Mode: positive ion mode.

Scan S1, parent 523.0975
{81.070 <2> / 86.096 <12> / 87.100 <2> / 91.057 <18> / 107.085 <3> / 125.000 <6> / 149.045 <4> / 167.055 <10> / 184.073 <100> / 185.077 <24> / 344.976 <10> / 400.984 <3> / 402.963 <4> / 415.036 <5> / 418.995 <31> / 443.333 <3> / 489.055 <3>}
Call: Unassigned. Retention time: 614 s.

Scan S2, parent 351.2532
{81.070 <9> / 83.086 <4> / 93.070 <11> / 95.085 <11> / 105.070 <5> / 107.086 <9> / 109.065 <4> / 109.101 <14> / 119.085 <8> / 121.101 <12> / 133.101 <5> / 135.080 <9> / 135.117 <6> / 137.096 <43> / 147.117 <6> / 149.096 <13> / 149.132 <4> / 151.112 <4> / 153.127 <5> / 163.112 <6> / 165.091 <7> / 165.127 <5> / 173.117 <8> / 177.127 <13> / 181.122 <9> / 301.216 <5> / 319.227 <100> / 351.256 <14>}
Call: Likely formula C21H34O4 ([M+H]+, ion C21H35O4+). Confidence 0.73. Retention time: 637 s.
Peaks: 351.256 C21H35O4+ precursor; 319.227 C20H31O3+ (loss of CH4O); 301.216 C20H29O2+ (loss of CH6O2); 181.122 C11H17O2+ (loss of C10H18O2); 177.127 C12H17O+ (loss of C9H18O3); 173.117 C9H17O3+ (loss of C12H18O); 165.127 C11H17O+ (loss of C10H18O3); 165.091 C10H13O2+ (loss of C11H22O2); 163.112 C11H15O+ (loss of C10H20O3); 153.127 C10H17O+ (loss of C11H18O3); 151.112 C10H15O+; 149.132 C11H17+; 149.096 C10H13O+; 147.117 C11H15+; 137.096 C9H13O+; 135.117 C10H15+; 135.080 C9H11O+; 133.101 C10H13+; 119.085 C9H11+; 109.101 C8H13+; 109.065 C7H9O+; 107.086 C8H11+; 105.070 C8H9+; 95.085 C7H11+; 93.070 C7H9+; 83.086 C6H11+; 81.070 C6H9+

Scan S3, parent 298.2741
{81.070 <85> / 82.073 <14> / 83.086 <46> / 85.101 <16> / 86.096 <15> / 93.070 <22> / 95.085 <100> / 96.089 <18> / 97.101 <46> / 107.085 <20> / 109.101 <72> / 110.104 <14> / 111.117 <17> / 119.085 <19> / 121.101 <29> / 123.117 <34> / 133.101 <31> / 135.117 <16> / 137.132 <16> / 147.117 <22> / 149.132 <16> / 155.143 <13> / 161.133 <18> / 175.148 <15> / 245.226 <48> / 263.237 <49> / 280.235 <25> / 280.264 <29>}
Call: The ion is C18H36NO2+. Likely class: Fatty Acyls. Confidence 1.00. Retention time: 634 s.
Peaks: 280.264 C18H34NO+ (loss of H2O); 263.237 C18H31O+ (loss of H2O + NH3); 245.226 C18H29+ (loss of 2 H2O + NH3); 161.133 C12H17+ (loss of C6H19NO2); 155.143 C10H19O+ (loss of C8H17NO); 149.132 C11H17+ (loss of C7H19NO2); 147.117 C11H15+ (loss of C7H21NO2); 137.132 C10H17+ (loss of C8H19NO2); 135.117 C10H15+ (loss of C8H21NO2); 133.101 C10H13+ (loss of C8H23NO2); 123.117 C9H15+ (loss of C9H21NO2); 119.085 C9H11+ (loss of C9H25NO2); 111.117 C8H15+ (loss of C10H21NO2); 109.101 C8H13+ (loss of C10H23NO2); 107.085 C8H11+ (loss of C10H25NO2); 97.101 C7H13+; 95.085 C7H11+; 93.070 C7H9+; 86.096 C5H12N+; 85.101 C6H13+; 83.086 C6H11+; 81.070 C6H9+

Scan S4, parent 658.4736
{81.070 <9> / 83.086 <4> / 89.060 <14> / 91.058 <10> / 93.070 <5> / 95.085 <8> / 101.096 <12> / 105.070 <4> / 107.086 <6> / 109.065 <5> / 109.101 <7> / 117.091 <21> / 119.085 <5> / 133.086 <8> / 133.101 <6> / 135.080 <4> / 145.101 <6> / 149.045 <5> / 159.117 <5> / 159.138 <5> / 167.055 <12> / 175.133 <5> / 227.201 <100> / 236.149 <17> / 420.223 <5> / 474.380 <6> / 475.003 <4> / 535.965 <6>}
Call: Likely formula C32H64O12 ([M+NH4]+, ion C32H68NO12+). Confidence 0.95. Retention time: 635 s.
Peaks: 236.149 C10H22NO5+; 227.201 C14H27O2+; 175.133 C9H19O3+; 167.055 C5H11O6+; 159.138 C9H19O2+; 159.117 C12H15+; 149.045 C5H9O5+; 145.101 C11H13+; 135.080 C9H11O+; 133.101 C10H13+; 133.086 C6H13O3+; 119.085 C9H11+; 117.091 C6H13O2+; 109.101 C8H13+; 109.065 C7H9O+; 107.086 C8H11+; 105.070 C8H9+; 101.096 C6H13O+; 95.085 C7H11+; 93.070 C7H9+; 89.060 C4H9O2+; 83.086 C6H11+; 81.070 C6H9+
Chance of each structure for C32H64O12 [M+NH4]+: 32% CCCCCCCCCCCC(=O)OCCOCCOCCOCCOCCOCCOCCOCCOCCOCCO; 68% something else

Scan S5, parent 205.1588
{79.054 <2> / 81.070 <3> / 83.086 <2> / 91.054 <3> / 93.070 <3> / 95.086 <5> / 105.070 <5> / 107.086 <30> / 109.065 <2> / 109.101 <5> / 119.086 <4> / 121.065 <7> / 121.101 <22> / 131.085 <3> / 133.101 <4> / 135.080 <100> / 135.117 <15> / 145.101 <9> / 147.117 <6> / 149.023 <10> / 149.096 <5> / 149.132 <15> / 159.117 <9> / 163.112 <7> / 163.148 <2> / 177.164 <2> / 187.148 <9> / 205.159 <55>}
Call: The ion is C14H21O+. Confidence 1.00. Retention time: 630 s.
Peaks: 205.159 C14H21O+ precursor; 187.148 C14H19+ (loss of H2O); 163.112 C11H15O+ (loss of C3H6); 159.117 C12H15+ (loss of C2H6O); 149.132 C11H17+ (loss of C3H4O); 149.096 C10H13O+ (loss of C4H8); 147.117 C11H15+ (loss of C3H6O); 145.101 C11H13+ (loss of C3H8O); 135.117 C10H15+ (loss of C4H6O); 135.080 C9H11O+ (loss of C5H10); 121.065 C8H9O+ (loss of C6H12); 119.086 C9H11+ (loss of C5H10O); 109.101 C8H13+ (loss of C6H8O); 107.086 C8H11+ (loss of C6H10O); 105.070 C8H9+ (loss of C6H12O); 95.086 C7H11+ (loss of C7H10O)

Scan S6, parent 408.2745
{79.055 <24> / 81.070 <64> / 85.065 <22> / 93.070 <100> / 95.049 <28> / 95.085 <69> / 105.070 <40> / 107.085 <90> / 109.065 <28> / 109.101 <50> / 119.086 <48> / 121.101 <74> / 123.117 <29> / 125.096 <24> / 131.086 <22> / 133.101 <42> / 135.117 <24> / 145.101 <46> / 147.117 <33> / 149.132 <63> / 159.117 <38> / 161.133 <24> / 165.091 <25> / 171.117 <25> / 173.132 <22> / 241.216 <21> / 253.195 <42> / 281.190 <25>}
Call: Likely formula C23H34O5 ([M+NH4]+, ion C23H38NO5+). Confidence 0.96. Retention time: 638 s.
Peaks: 281.190 C20H25O+ (loss of C3H13NO4); 241.216 C15H29O2+ (loss of C8H9NO3); 173.132 C13H17+; 171.117 C13H15+; 165.091 C10H13O2+; 161.133 C12H17+; 159.117 C12H15+; 149.132 C11H17+; 147.117 C11H15+; 145.101 C11H13+; 135.117 C10H15+; 133.101 C10H13+; 131.086 C10H11+; 125.096 C8H13O+; 123.117 C9H15+; 119.086 C9H11+; 109.101 C8H13+; 109.065 C7H9O+; 107.085 C8H11+; 105.070 C8H9+; 95.085 C7H11+; 95.049 C6H7O+; 93.070 C7H9+; 85.065 C5H9O+; 81.070 C6H9+; 79.055 C6H7+

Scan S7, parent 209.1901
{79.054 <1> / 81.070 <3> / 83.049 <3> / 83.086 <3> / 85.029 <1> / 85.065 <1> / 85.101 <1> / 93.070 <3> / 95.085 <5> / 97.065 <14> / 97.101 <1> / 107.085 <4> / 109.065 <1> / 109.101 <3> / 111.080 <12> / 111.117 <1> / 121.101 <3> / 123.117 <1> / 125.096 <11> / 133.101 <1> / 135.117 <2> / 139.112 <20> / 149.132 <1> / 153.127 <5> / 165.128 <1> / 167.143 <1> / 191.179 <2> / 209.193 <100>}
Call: No annotation. Retention time: 638 s.

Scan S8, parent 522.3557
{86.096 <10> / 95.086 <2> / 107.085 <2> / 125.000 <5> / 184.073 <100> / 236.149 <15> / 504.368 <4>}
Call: The ion is C26H53NO7P+. Likely class: Glycerophospholipids. Confidence 1.00. Retention time: 617 s.
Peaks: 184.073 C5H15NO4P+; 125.000 C2H6O4P+; 86.096 C5H12N+

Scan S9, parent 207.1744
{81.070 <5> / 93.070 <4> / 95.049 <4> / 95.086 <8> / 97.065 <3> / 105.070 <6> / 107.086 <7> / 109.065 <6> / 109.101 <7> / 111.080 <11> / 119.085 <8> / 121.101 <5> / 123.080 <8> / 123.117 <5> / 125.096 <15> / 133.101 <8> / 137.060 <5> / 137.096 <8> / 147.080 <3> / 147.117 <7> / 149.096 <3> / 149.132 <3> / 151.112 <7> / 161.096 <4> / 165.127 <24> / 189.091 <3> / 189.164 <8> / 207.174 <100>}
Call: Likely formula C14H22O ([M+H]+, ion C14H23O+). Confidence 0.92. Retention time: 622 s.
Peaks: 207.174 C14H23O+ precursor; 189.164 C14H21+ (loss of H2O); 165.127 C11H17O+ (loss of C3H6); 151.112 C10H15O+ (loss of C4H8); 149.132 C11H17+ (loss of C3H6O); 149.096 C10H13O+ (loss of C4H10); 147.117 C11H15+ (loss of C3H8O); 137.096 C9H13O+ (loss of C5H10); 133.101 C10H13+ (loss of C4H10O); 125.096 C8H13O+ (loss of C6H10); 123.117 C9H15+ (loss of C5H8O); 119.085 C9H11+ (loss of C5H12O); 111.080 C7H11O+ (loss of C7H12); 109.101 C8H13+ (loss of C6H10O); 109.065 C7H9O+ (loss of C7H14); 107.086 C8H11+ (loss of C6H12O); 105.070 C8H9+ (loss of C6H14O); 97.065 C6H9O+ (loss of C8H14); 95.086 C7H11+ (loss of C7H12O); 95.049 C6H7O+ (loss of C8H16); 93.070 C7H9+ (loss of C7H14O); 81.070 C6H9+ (loss of C8H14O)
Chance of each structure for C14H22O [M+H]+: 27% Cashmeran, CC1C(C)(C)C2=C(C(=O)CCC2)C1(C)C; 5% CC(C)C1=C2CC(=O)CCC2C(C)CC1; 68% something else

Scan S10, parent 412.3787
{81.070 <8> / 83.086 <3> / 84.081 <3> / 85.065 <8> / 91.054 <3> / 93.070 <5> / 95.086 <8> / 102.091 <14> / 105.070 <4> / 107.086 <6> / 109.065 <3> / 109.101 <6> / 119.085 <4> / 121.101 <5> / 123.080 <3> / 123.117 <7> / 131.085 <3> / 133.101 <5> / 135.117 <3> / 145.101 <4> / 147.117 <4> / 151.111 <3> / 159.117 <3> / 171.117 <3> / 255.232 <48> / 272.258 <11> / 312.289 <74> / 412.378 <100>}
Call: Likely formula C25H49NO3 ([M+H]+, ion C25H50NO3+). Likely class: Fatty Acyls. Confidence 0.85. Retention time: 613 s.
Peaks: 412.378 C25H50NO3+ precursor; 312.289 C19H38NO2+ (loss of C6H12O); 272.258 C16H34NO2+ (loss of C9H16O); 255.232 C16H31O2+ (loss of C9H19NO); 171.117 C13H15+; 159.117 C12H15+; 147.117 C11H15+; 145.101 C11H13+; 135.117 C10H15+; 133.101 C10H13+; 131.085 C10H11+; 123.117 C9H15+; 119.085 C9H11+; 109.101 C8H13+; 109.065 C7H9O+; 107.086 C8H11+; 105.070 C8H9+; 102.091 C5H12NO+; 95.086 C7H11+; 93.070 C7H9+; 91.054 C7H7+; 85.065 C5H9O+; 83.086 C6H11+; 81.070 C6H9+
Chance of each structure for C25H49NO3 [M+H]+: 18% CCCCCCCCCCCCCC(=O)OCCN1C(C)(C)CC(O)CC1(C)C (in silico); 82% something else

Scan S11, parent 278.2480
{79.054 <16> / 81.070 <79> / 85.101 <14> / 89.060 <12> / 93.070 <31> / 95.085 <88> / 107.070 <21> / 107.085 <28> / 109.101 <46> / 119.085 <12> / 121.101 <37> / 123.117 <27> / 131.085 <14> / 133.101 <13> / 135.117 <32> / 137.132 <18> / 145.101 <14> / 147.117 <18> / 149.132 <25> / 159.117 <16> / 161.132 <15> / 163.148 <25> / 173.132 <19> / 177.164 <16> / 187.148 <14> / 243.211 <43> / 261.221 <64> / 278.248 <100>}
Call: The ion is C18H32NO+. Confidence 0.96. Retention time: 640 s.
Peaks: 278.248 C18H32NO+ precursor; 261.221 C18H29O+ (loss of NH3); 243.211 C18H27+ (loss of H2O + NH3); 177.164 C13H21+ (loss of C5H11NO); 163.148 C12H19+ (loss of C6H13NO); 161.132 C12H17+ (loss of C6H15NO); 149.132 C11H17+ (loss of C7H15NO); 147.117 C11H15+ (loss of C7H17NO); 145.101 C11H13+ (loss of C7H19NO); 137.132 C10H17+ (loss of C8H15NO); 135.117 C10H15+ (loss of C8H17NO); 133.101 C10H13+ (loss of C8H19NO); 131.085 C10H11+ (loss of C8H21NO); 123.117 C9H15+ (loss of C9H17NO); 119.085 C9H11+ (loss of C9H21NO); 109.101 C8H13+ (loss of C10H19NO); 107.085 C8H11+ (loss of C10H21NO); 95.085 C7H11+ (loss of C11H21NO); 93.070 C7H9+ (loss of C11H23NO); 85.101 C6H13+ (loss of C12H19NO); 81.070 C6H9+ (loss of C12H23NO); 79.054 C6H7+ (loss of C12H25NO)

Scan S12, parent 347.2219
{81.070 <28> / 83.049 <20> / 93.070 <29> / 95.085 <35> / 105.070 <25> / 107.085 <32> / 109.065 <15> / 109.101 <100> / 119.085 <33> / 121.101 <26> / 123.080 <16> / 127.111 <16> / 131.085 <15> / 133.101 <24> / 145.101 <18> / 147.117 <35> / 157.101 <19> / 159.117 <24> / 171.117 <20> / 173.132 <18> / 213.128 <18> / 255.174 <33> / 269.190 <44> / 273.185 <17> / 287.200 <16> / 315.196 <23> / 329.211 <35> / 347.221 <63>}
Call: The ion is C21H31O4+. Confidence 1.00. Retention time: 612 s.
Peaks: 347.221 C21H31O4+ precursor; 329.211 C21H29O3+ (loss of H2O); 315.196 C20H27O3+ (loss of CH4O); 287.200 C19H27O2+ (loss of C2H4O2); 273.185 C18H25O2+ (loss of C3H6O2); 269.190 C19H25O+ (loss of C2H6O3); 255.174 C18H23O+ (loss of C3H8O3); 213.128 C15H17O+ (loss of C6H14O3); 173.132 C13H17+ (loss of C8H14O4); 171.117 C13H15+ (loss of C8H16O4); 159.117 C12H15+ (loss of C9H16O4); 157.101 C12H13+ (loss of C9H18O4); 147.117 C11H15+; 145.101 C11H13+; 133.101 C10H13+; 131.085 C10H11+; 127.111 C8H15O+; 119.085 C9H11+; 109.101 C8H13+; 109.065 C7H9O+; 107.085 C8H11+; 105.070 C8H9+; 95.085 C7H11+; 93.070 C7H9+; 83.049 C5H7O+; 81.070 C6H9+

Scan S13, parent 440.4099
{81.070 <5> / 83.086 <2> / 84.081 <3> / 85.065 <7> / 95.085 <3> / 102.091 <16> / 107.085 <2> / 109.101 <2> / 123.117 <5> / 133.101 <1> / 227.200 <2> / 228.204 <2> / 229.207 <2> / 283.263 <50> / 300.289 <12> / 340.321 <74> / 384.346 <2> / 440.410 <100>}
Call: Likely formula C27H53NO3 ([M+H]+, ion C27H54NO3+). Likely class: Fatty Acyls. Confidence 0.96. Retention time: 639 s.
Peaks: 440.410 C27H54NO3+ precursor; 340.321 C21H42NO2+ (loss of C6H12O); 300.289 C18H38NO2+ (loss of C9H16O); 283.263 C18H35O2+ (loss of C9H19NO); 123.117 C9H15+; 102.091 C5H12NO+; 95.085 C7H11+; 85.065 C5H9O+; 84.081 C5H10N+; 81.070 C6H9+
Chance of each structure for C27H53NO3 [M+H]+: 20% CCCCCCCCCCCCCCCC(=O)OCCN1C(C)(C)CC(O)CC1(C)C (in silico); 80% something else

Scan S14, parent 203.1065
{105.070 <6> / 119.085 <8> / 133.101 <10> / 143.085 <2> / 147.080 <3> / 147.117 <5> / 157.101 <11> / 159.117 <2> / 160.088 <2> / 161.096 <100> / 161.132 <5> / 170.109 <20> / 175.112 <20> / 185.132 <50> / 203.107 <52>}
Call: The ion is C13H15O2+. Confidence 1.00. Retention time: 623 s.
Peaks: 203.107 C13H15O2+ precursor; 175.112 C12H15O+ (loss of CO); 161.096 C11H13O+ (loss of C2H2O); 157.101 C12H13+ (loss of CH2O2); 147.117 C11H15+ (loss of C2O2); 133.101 C10H13+ (loss of C3H2O2); 119.085 C9H11+ (loss of C4H4O2); 105.070 C8H9+ (loss of C5H6O2)

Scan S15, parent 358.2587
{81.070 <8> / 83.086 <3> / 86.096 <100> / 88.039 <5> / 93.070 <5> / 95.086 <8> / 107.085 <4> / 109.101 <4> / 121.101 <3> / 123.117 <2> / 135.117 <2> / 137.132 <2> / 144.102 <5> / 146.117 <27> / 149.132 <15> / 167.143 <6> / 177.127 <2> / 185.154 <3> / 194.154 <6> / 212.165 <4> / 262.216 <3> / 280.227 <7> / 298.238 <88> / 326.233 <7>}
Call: The ion is C19H36NO5+. Likely class: Carboxylic acids and derivatives. Confidence 0.95. Retention time: 623 s.
Peaks: 326.233 C18H32NO4+ (loss of CH4O); 298.238 C17H32NO3+ (loss of C2H4O2); 280.227 C17H30NO2+ (loss of C2H6O3); 194.154 C12H20NO+ (loss of C7H16O4); 167.143 C11H19O+ (loss of C8H17NO4); 149.132 C11H17+; 146.117 C7H16NO2+; 144.102 C7H14NO2+; 109.101 C8H13+; 107.085 C8H11+; 95.086 C7H11+; 93.070 C7H9+; 88.039 C3H6NO2+; 86.096 C5H12N+; 81.070 C6H9+

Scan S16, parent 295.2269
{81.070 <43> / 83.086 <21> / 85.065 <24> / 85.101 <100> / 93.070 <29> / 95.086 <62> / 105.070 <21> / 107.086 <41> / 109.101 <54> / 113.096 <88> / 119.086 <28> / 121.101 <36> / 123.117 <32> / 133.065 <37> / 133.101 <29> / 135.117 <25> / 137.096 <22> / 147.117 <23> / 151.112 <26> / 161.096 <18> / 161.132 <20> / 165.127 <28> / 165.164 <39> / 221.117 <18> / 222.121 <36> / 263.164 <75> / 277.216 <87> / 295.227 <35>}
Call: The ion is C18H31O3+. Confidence 1.00. Retention time: 631 s.
Peaks: 295.227 C18H31O3+ precursor; 277.216 C18H29O2+ (loss of H2O); 165.164 C12H21+ (loss of C6H10O3); 165.127 C11H17O+ (loss of C7H14O2); 161.132 C12H17+ (loss of C6H14O3); 161.096 C11H13O+ (loss of C7H18O2); 151.112 C10H15O+ (loss of C8H16O2); 147.117 C11H15+ (loss of C7H16O3); 137.096 C9H13O+ (loss of C9H18O2); 135.117 C10H15+ (loss of C8H16O3); 133.101 C10H13+ (loss of C8H18O3); 133.065 C9H9O+ (loss of C9H22O2); 123.117 C9H15+ (loss of C9H16O3); 119.086 C9H11+ (loss of C9H20O3); 113.096 C7H13O+ (loss of C11H18O2); 109.101 C8H13+ (loss of C10H18O3); 107.086 C8H11+ (loss of C10H20O3); 105.070 C8H9+ (loss of C10H22O3); 95.086 C7H11+; 93.070 C7H9+; 85.101 C6H13+; 85.065 C5H9O+; 83.086 C6H11+; 81.070 C6H9+

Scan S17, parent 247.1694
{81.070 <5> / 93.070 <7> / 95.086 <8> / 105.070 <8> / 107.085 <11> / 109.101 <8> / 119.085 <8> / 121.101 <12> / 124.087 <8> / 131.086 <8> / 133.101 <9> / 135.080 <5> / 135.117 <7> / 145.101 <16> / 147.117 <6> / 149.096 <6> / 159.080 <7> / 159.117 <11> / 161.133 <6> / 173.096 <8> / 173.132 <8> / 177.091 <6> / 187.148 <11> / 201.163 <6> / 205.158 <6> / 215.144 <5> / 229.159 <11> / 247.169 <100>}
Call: The ion is C16H23O2+. Confidence 0.99. Retention time: 618 s.
Peaks: 247.169 C16H23O2+ precursor; 229.159 C16H21O+ (loss of H2O); 215.144 C15H19O+ (loss of CH4O); 205.158 C14H21O+ (loss of C2H2O); 201.163 C15H21+ (loss of CH2O2); 187.148 C14H19+ (loss of C2H4O2); 177.091 C11H13O2+ (loss of C5H10); 173.132 C13H17+ (loss of C3H6O2); 173.096 C12H13O+ (loss of C4H10O); 161.133 C12H17+ (loss of C4H6O2); 159.117 C12H15+ (loss of C4H8O2); 159.080 C11H11O+ (loss of C5H12O); 149.096 C10H13O+ (loss of C6H10O); 147.117 C11H15+ (loss of C5H8O2); 145.101 C11H13+ (loss of C5H10O2); 135.117 C10H15+ (loss of C6H8O2); 135.080 C9H11O+ (loss of C7H12O); 133.101 C10H13+ (loss of C6H10O2); 131.086 C10H11+ (loss of C6H12O2); 119.085 C9H11+ (loss of C7H12O2); 109.101 C8H13+ (loss of C8H10O2); 107.085 C8H11+ (loss of C8H12O2); 105.070 C8H9+ (loss of C8H14O2); 95.086 C7H11+ (loss of C9H12O2); 93.070 C7H9+ (loss of C9H14O2); 81.070 C6H9+ (loss of C10H14O2)

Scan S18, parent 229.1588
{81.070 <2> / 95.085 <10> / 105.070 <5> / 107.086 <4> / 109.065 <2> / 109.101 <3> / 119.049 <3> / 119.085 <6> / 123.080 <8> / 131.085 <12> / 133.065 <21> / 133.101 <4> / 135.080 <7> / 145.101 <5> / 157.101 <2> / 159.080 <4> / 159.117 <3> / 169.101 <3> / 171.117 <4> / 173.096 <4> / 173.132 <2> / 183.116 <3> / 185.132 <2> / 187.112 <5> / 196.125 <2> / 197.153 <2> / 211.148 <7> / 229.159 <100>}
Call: The ion is C16H21O+. Confidence 1.00. Retention time: 612 s.
Peaks: 229.159 C16H21O+ precursor; 211.148 C16H19+ (loss of H2O); 187.112 C13H15O+ (loss of C3H6); 185.132 C14H17+ (loss of C2H4O); 183.116 C14H15+ (loss of C2H6O); 173.132 C13H17+ (loss of C3H4O); 173.096 C12H13O+ (loss of C4H8); 171.117 C13H15+ (loss of C3H6O); 169.101 C13H13+ (loss of C3H8O); 159.117 C12H15+ (loss of C4H6O); 159.080 C11H11O+ (loss of C5H10); 157.101 C12H13+ (loss of C4H8O); 145.101 C11H13+ (loss of C5H8O); 135.080 C9H11O+ (loss of C7H10); 133.101 C10H13+ (loss of C6H8O); 133.065 C9H9O+ (loss of C7H12); 131.085 C10H11+ (loss of C6H10O); 119.085 C9H11+ (loss of C7H10O); 119.049 C8H7O+ (loss of C8H14); 109.101 C8H13+ (loss of C8H8O); 109.065 C7H9O+ (loss of C9H12); 107.086 C8H11+ (loss of C8H10O); 105.070 C8H9+ (loss of C8H12O); 95.085 C7H11+ (loss of C9H10O); 81.070 C6H9+ (loss of C10H12O)

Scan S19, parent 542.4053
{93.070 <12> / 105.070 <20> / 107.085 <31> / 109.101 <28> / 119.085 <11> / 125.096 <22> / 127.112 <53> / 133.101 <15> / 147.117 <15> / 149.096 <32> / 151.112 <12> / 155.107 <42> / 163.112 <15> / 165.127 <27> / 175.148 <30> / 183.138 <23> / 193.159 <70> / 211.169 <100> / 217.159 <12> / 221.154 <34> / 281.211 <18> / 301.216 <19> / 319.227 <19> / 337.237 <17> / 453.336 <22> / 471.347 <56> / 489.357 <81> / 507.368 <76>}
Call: Likely formula C30H52O7 ([M+NH4]+, ion C30H56NO7+). Likely class: Prenol lipids. Confidence 0.97. Retention time: 639 s.
Peaks: 507.368 C30H51O6+ (loss of H2O + NH3); 489.357 C30H49O5+ (loss of 2 H2O + NH3); 471.347 C30H47O4+ (loss of H9NO3); 453.336 C30H45O3+ (loss of H11NO4); 337.237 C20H33O4+; 281.211 C17H29O3+; 221.154 C14H21O2+; 217.159 C15H21O+; 211.169 C13H23O2+; 193.159 C13H21O+; 183.138 C11H19O2+; 175.148 C13H19+; 165.127 C11H17O+; 163.112 C11H15O+; 155.107 C9H15O2+; 151.112 C10H15O+; 149.096 C10H13O+; 147.117 C11H15+; 133.101 C10H13+; 127.112 C8H15O+; 125.096 C8H13O+; 119.085 C9H11+; 109.101 C8H13+; 107.085 C8H11+; 105.070 C8H9+; 93.070 C7H9+

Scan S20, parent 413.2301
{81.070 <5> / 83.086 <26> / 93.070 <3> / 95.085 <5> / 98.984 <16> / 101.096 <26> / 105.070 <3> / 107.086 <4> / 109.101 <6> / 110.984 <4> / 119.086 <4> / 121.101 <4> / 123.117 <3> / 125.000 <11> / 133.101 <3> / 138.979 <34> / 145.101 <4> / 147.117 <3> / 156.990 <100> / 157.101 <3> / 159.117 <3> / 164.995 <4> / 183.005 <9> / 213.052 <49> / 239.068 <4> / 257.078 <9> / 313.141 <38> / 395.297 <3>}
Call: Likely formula C18H37O8P ([M+H]+, ion C18H38O8P+). Confidence 0.95. Retention time: 624 s.
Peaks: 313.141 C12H26O7P+ (loss of C6H12O); 257.078 C8H18O7P+ (loss of C10H20O); 239.068 C8H16O6P+ (loss of C10H22O2); 213.052 C6H14O6P+; 183.005 C4H8O6P+; 156.990 C2H6O6P+; 138.979 C2H4O5P+; 125.000 C2H6O4P+; 110.984 CH4O4P+; 109.101 C8H13+; 107.086 C8H11+; 101.096 C6H13O+; 98.984 H4O4P+; 95.085 C7H11+; 83.086 C6H11+; 81.070 C6H9+
Chance of each structure for C18H37O8P [M+H]+: 17% CCCCOCCOP(=O)(OCCOCCCC)OCC(=O)OCCCC (in silico); 83% something else

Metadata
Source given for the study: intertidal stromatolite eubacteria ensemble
Acquired on: Q Exactive
Site: S6
Method: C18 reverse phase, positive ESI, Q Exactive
Setting: stromatolite barrage pool
Material: pool water (dissolved organic matter)
Dataset: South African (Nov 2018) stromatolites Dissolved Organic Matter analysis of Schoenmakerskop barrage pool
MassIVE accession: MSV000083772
